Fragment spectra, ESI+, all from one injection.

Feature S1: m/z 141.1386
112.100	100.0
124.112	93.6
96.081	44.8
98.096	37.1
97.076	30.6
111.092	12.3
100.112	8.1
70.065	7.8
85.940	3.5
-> Likely formula C8H16N2 ([M+H]+, ion C8H17N2+). Eluted at 3241 s.
Peak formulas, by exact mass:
124.112 C8H14N+ (NH3 lost)
111.092 C6H11N2+ (C2H6 lost)
100.112 C6H14N+ (C2H3N lost)
98.096 C6H12N+ (C2H5N lost)
97.076 C5H9N2+ (C3H8 lost)
96.081 C6H10N+ (C2H7N lost)
70.065 C4H8N+ (C4H9N lost)

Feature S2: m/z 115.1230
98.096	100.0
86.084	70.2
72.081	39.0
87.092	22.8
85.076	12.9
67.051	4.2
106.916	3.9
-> Likely formula C6H14N2 ([M+H]+, ion C6H15N2+). Eluted at 3245 s.
Peak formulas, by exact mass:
98.096 C6H12N+ (NH3 lost)
87.092 C4H11N2+ (C2H4 lost)
85.076 C4H9N2+ (C2H6 lost)
72.081 C4H10N+ (C2H5N lost)

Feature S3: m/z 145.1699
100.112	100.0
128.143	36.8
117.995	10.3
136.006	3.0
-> Likely formula C8H20N2 ([M+H]+, ion C8H21N2+). Likely class: Organonitrogen compounds. Eluted at 3246 s.
Peak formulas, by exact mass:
128.143 C8H18N+ (NH3 lost)
100.112 C6H14N+ (C2H7N lost)

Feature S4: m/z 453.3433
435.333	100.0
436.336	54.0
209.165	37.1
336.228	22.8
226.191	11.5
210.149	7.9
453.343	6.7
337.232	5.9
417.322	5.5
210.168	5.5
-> Ion formula C24H45N4O4+; adduct and structure open. Likely class: Lactams. Eluted at 3270 s.
Peak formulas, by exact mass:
453.343 C24H45N4O4+ (precursor)
435.333 C24H43N4O3+ (H2O lost)
417.322 C24H41N4O2+ (2 H2O lost)
336.228 C18H30N3O3+ (C6H15NO lost)
226.191 C12H24N3O+
210.149 C12H20NO2+
209.165 C12H21N2O+

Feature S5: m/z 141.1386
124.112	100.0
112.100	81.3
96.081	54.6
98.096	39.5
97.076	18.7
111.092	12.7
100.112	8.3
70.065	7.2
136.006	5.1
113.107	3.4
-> Likely formula C8H16N2 ([M+H]+, ion C8H17N2+). Eluted at 3276 s.
Peak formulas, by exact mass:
124.112 C8H14N+ (NH3 lost)
111.092 C6H11N2+ (C2H6 lost)
100.112 C6H14N+ (C2H3N lost)
98.096 C6H12N+ (C2H5N lost)
97.076 C5H9N2+ (C3H8 lost)
96.081 C6H10N+ (C2H7N lost)
70.065 C4H8N+ (C4H9N lost)

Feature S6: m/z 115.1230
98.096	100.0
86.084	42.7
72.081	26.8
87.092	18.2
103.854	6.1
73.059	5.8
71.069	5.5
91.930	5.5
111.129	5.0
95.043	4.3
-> Likely formula C6H14N2 ([M+H]+, ion C6H15N2+). Eluted at 3281 s.
Peak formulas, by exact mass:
98.096 C6H12N+ (NH3 lost)
87.092 C4H11N2+ (C2H4 lost)
72.081 C4H10N+ (C2H5N lost)

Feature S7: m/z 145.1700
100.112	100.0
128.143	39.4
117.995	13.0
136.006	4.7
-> Likely formula C8H20N2 ([M+H]+, ion C8H21N2+). Likely class: Organonitrogen compounds. Eluted at 3282 s.
Peak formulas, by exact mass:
128.143 C8H18N+ (NH3 lost)
100.112 C6H14N+ (C2H7N lost)

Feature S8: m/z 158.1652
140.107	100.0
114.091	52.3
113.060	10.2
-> Unknown. Eluted at 3289 s.

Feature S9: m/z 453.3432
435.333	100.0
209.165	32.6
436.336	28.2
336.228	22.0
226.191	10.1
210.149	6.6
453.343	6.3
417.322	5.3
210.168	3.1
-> Ion formula C24H45N4O4+; adduct and structure open. Likely class: Lactams. Eluted at 3307 s.
Peak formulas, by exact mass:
453.343 C24H45N4O4+ (precursor)
435.333 C24H43N4O3+ (H2O lost)
417.322 C24H41N4O2+ (2 H2O lost)
336.228 C18H30N3O3+ (C6H15NO lost)
226.191 C12H24N3O+
210.149 C12H20NO2+
209.165 C12H21N2O+

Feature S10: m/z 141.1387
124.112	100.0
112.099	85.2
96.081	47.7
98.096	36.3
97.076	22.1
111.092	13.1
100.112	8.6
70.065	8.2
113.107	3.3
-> Likely formula C8H16N2 ([M+H]+, ion C8H17N2+). Eluted at 3312 s.
Peak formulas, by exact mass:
124.112 C8H14N+ (NH3 lost)
111.092 C6H11N2+ (C2H6 lost)
100.112 C6H14N+ (C2H3N lost)
98.096 C6H12N+ (C2H5N lost)
97.076 C5H9N2+ (C3H8 lost)
96.081 C6H10N+ (C2H7N lost)
70.065 C4H8N+ (C4H9N lost)

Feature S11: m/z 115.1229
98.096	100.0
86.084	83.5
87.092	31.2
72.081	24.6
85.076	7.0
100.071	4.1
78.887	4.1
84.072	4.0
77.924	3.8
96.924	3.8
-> Ion formula C6H15N2+; adduct and structure open. Eluted at 3316 s.
Peak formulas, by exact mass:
98.096 C6H12N+ (NH3 lost)
87.092 C4H11N2+ (C2H4 lost)
85.076 C4H9N2+ (C2H6 lost)
72.081 C4H10N+ (C2H5N lost)

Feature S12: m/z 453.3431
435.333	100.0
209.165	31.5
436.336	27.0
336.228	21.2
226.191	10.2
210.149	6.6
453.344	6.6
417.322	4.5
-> Ion formula C24H45N4O4+; adduct and structure open. Likely class: Lactams. Eluted at 3343 s.
Peak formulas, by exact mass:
453.344 C24H45N4O4+ (precursor)
435.333 C24H43N4O3+ (H2O lost)
417.322 C24H41N4O2+ (2 H2O lost)
336.228 C18H30N3O3+ (C6H15NO lost)
226.191 C12H24N3O+
210.149 C12H20NO2+
209.165 C12H21N2O+

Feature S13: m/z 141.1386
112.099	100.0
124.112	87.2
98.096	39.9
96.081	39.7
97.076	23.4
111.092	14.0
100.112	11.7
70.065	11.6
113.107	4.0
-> Likely formula C8H16N2 ([M+H]+, ion C8H17N2+). Eluted at 3347 s.
Peak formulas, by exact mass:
124.112 C8H14N+ (NH3 lost)
113.107 C6H13N2+ (C2H4 lost)
111.092 C6H11N2+ (C2H6 lost)
100.112 C6H14N+ (C2H3N lost)
98.096 C6H12N+ (C2H5N lost)
97.076 C5H9N2+ (C3H8 lost)
96.081 C6H10N+ (C2H7N lost)
70.065 C4H8N+ (C4H9N lost)

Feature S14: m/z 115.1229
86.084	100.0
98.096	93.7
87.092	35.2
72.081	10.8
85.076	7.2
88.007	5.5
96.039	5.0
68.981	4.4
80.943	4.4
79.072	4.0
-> Likely formula C6H14N2 ([M+H]+, ion C6H15N2+). Eluted at 3351 s.
Peak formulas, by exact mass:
98.096 C6H12N+ (NH3 lost)
87.092 C4H11N2+ (C2H4 lost)
85.076 C4H9N2+ (C2H6 lost)
72.081 C4H10N+ (C2H5N lost)

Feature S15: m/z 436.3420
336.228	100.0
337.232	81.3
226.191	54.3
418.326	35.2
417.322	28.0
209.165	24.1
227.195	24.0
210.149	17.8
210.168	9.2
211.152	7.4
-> No annotation. Eluted at 3359 s.

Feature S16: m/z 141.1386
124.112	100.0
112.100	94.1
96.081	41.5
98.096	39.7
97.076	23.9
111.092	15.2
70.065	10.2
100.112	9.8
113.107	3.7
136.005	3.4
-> Likely formula C8H16N2 ([M+H]+, ion C8H17N2+). Eluted at 3384 s.
Peak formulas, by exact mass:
124.112 C8H14N+ (NH3 lost)
111.092 C6H11N2+ (C2H6 lost)
100.112 C6H14N+ (C2H3N lost)
98.096 C6H12N+ (C2H5N lost)
97.076 C5H9N2+ (C3H8 lost)
96.081 C6H10N+ (C2H7N lost)
70.065 C4H8N+ (C4H9N lost)

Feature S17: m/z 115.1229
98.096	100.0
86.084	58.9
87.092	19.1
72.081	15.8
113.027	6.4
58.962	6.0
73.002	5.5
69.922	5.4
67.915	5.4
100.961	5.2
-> Likely formula C6H14N2 ([M+H]+, ion C6H15N2+). Eluted at 3386 s.
Peak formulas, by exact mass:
98.096 C6H12N+ (NH3 lost)
87.092 C4H11N2+ (C2H4 lost)
72.081 C4H10N+ (C2H5N lost)

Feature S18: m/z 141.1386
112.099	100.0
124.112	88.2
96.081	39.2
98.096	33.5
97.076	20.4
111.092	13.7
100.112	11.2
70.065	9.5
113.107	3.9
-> Likely formula C8H16N2 ([M+H]+, ion C8H17N2+). Eluted at 3418 s.
Peak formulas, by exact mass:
124.112 C8H14N+ (NH3 lost)
111.092 C6H11N2+ (C2H6 lost)
100.112 C6H14N+ (C2H3N lost)
98.096 C6H12N+ (C2H5N lost)
97.076 C5H9N2+ (C3H8 lost)
96.081 C6H10N+ (C2H7N lost)
70.065 C4H8N+ (C4H9N lost)

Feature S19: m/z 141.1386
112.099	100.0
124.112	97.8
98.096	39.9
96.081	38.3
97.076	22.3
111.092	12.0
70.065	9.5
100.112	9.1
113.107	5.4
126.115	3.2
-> Likely formula C8H16N2 ([M+H]+, ion C8H17N2+). Eluted at 3458 s.
Peak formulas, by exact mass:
124.112 C8H14N+ (NH3 lost)
113.107 C6H13N2+ (C2H4 lost)
111.092 C6H11N2+ (C2H6 lost)
100.112 C6H14N+ (C2H3N lost)
98.096 C6H12N+ (C2H5N lost)
97.076 C5H9N2+ (C3H8 lost)
96.081 C6H10N+ (C2H7N lost)
70.065 C4H8N+ (C4H9N lost)

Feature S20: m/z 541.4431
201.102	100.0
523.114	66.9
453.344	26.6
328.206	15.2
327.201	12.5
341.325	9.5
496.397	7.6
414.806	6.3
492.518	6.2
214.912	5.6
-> No annotation. Eluted at 3459 s.

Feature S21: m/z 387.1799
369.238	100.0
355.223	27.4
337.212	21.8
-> Unknown. Eluted at 3470 s.

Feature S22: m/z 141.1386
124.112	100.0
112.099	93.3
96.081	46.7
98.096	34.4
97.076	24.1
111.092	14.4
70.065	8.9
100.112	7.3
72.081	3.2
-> Likely formula C8H16N2 ([M+H]+, ion C8H17N2+). Eluted at 3500 s.
Peak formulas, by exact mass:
124.112 C8H14N+ (NH3 lost)
111.092 C6H11N2+ (C2H6 lost)
100.112 C6H14N+ (C2H3N lost)
98.096 C6H12N+ (C2H5N lost)
97.076 C5H9N2+ (C3H8 lost)
96.081 C6H10N+ (C2H7N lost)
70.065 C4H8N+ (C4H9N lost)

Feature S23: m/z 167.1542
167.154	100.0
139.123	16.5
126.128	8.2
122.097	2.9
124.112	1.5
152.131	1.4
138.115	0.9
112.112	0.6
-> Ion formula C10H19N2+; adduct and structure open. Eluted at 3528 s.
Peak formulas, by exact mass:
167.154 C10H19N2+ (precursor)
139.123 C8H15N2+ (C2H4 lost)
126.128 C8H16N+ (C2H3N lost)
124.112 C8H14N+ (C2H5N lost)
122.097 C8H12N+ (C2H7N lost)

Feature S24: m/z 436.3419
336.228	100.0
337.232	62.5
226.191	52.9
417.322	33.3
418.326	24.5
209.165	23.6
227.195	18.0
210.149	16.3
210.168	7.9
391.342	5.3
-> No confident match or formula. Eluted at 3532 s.

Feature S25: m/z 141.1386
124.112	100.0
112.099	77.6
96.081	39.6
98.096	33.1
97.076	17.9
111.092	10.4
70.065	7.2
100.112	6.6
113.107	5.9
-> Likely formula C8H16N2 ([M+H]+, ion C8H17N2+). Eluted at 3540 s.
Peak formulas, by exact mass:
124.112 C8H14N+ (NH3 lost)
113.107 C6H13N2+ (C2H4 lost)
111.092 C6H11N2+ (C2H6 lost)
100.112 C6H14N+ (C2H3N lost)
98.096 C6H12N+ (C2H5N lost)
97.076 C5H9N2+ (C3H8 lost)
96.081 C6H10N+ (C2H7N lost)
70.065 C4H8N+ (C4H9N lost)

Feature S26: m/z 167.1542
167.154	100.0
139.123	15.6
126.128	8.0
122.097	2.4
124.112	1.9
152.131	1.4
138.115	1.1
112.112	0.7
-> Ion formula C10H19N2+; adduct and structure open. Eluted at 3563 s.
Peak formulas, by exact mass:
167.154 C10H19N2+ (precursor)
139.123 C8H15N2+ (C2H4 lost)
126.128 C8H16N+ (C2H3N lost)
124.112 C8H14N+ (C2H5N lost)
122.097 C8H12N+ (C2H7N lost)
112.112 C7H14N+ (C3H5N lost)

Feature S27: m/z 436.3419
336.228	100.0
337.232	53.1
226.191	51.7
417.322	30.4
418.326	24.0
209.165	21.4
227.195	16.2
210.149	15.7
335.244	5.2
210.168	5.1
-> Unassigned. Eluted at 3566 s.

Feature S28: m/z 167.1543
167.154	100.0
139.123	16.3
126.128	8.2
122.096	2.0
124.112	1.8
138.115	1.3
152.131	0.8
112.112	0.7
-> Ion formula C10H19N2+; adduct and structure open. Eluted at 3598 s.
Peak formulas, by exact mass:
167.154 C10H19N2+ (precursor)
139.123 C8H15N2+ (C2H4 lost)
126.128 C8H16N+ (C2H3N lost)
124.112 C8H14N+ (C2H5N lost)
122.096 C8H12N+ (C2H7N lost)
112.112 C7H14N+ (C3H5N lost)

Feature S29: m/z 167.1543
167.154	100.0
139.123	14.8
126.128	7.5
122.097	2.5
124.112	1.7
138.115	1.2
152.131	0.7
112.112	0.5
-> Ion formula C10H19N2+; adduct and structure open. Eluted at 3634 s.
Peak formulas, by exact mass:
167.154 C10H19N2+ (precursor)
139.123 C8H15N2+ (C2H4 lost)
126.128 C8H16N+ (C2H3N lost)
124.112 C8H14N+ (C2H5N lost)
122.097 C8H12N+ (C2H7N lost)

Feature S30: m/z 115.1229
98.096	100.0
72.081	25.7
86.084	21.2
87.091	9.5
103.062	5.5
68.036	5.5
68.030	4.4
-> Likely formula C6H14N2 ([M+H]+, ion C6H15N2+). Eluted at 3665 s.
Peak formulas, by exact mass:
98.096 C6H12N+ (NH3 lost)
87.091 C4H11N2+ (C2H4 lost)
72.081 C4H10N+ (C2H5N lost)

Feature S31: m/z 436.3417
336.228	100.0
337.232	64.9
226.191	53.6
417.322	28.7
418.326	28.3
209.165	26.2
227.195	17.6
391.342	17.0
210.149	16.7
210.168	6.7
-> No annotation. Eluted at 3672 s.

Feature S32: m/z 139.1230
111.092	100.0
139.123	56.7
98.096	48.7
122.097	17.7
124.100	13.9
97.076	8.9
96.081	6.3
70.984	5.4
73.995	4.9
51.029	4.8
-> Ion formula C8H15N2+; adduct and structure open. Eluted at 3683 s.
Peak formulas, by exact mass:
139.123 C8H15N2+ (precursor)
122.097 C8H12N+ (NH3 lost)
111.092 C6H11N2+ (C2H4 lost)
98.096 C6H12N+ (C2H3N lost)
97.076 C5H9N2+ (C3H6 lost)
96.081 C6H10N+ (C2H5N lost)

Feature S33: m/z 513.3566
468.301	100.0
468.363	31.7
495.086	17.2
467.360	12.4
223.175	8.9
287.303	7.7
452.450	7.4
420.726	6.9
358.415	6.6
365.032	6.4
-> Unassigned. Eluted at 3687 s.

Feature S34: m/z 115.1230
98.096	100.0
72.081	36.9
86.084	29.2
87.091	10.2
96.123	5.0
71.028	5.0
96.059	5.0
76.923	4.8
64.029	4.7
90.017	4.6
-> Likely formula C6H14N2 ([M+H]+, ion C6H15N2+). Eluted at 3698 s.
Peak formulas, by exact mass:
98.096 C6H12N+ (NH3 lost)
87.091 C4H11N2+ (C2H4 lost)
72.081 C4H10N+ (C2H5N lost)

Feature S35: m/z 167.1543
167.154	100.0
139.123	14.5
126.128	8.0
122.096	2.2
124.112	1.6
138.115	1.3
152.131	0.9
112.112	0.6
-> Ion formula C10H19N2+; adduct and structure open. Eluted at 3704 s.
Peak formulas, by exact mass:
167.154 C10H19N2+ (precursor)
139.123 C8H15N2+ (C2H4 lost)
126.128 C8H16N+ (C2H3N lost)
124.112 C8H14N+ (C2H5N lost)
122.096 C8H12N+ (C2H7N lost)
112.112 C7H14N+ (C3H5N lost)

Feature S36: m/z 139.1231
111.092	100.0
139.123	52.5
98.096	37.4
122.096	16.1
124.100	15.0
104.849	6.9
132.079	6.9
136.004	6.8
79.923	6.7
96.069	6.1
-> Ion formula C8H15N2+; adduct and structure open. Eluted at 3718 s.
Peak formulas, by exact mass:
139.123 C8H15N2+ (precursor)
122.096 C8H12N+ (NH3 lost)
111.092 C6H11N2+ (C2H4 lost)
98.096 C6H12N+ (C2H3N lost)

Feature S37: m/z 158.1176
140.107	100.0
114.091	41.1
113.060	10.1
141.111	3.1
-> Likely formula C8H15NO2 ([M+H]+, ion C8H16NO2+). Eluted at 3724 s.
Peak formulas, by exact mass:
140.107 C8H14NO+ (H2O lost)
114.091 C6H12NO+ (C2H4O lost)
113.060 C6H9O2+ (C2H7N lost)

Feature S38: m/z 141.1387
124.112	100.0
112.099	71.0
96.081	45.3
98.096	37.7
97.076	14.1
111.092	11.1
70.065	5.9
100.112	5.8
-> Likely formula C8H16N2 ([M+H]+, ion C8H17N2+). Eluted at 3725 s.
Peak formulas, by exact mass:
124.112 C8H14N+ (NH3 lost)
111.092 C6H11N2+ (C2H6 lost)
100.112 C6H14N+ (C2H3N lost)
98.096 C6H12N+ (C2H5N lost)
97.076 C5H9N2+ (C3H8 lost)
96.081 C6H10N+ (C2H7N lost)
70.065 C4H8N+ (C4H9N lost)

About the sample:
Source given for the study: environmental samples
Instrument: LTQ Orbitrap Velos Pro
Preparation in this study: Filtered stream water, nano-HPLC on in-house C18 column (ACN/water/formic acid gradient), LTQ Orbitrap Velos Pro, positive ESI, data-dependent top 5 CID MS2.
Material: stream water
Treatment: DBNPA biocide
Health: hydraulic fracturing unimpacted
Setting: West Elk stream
Time: day 0
Microcosm type: biotic
Title: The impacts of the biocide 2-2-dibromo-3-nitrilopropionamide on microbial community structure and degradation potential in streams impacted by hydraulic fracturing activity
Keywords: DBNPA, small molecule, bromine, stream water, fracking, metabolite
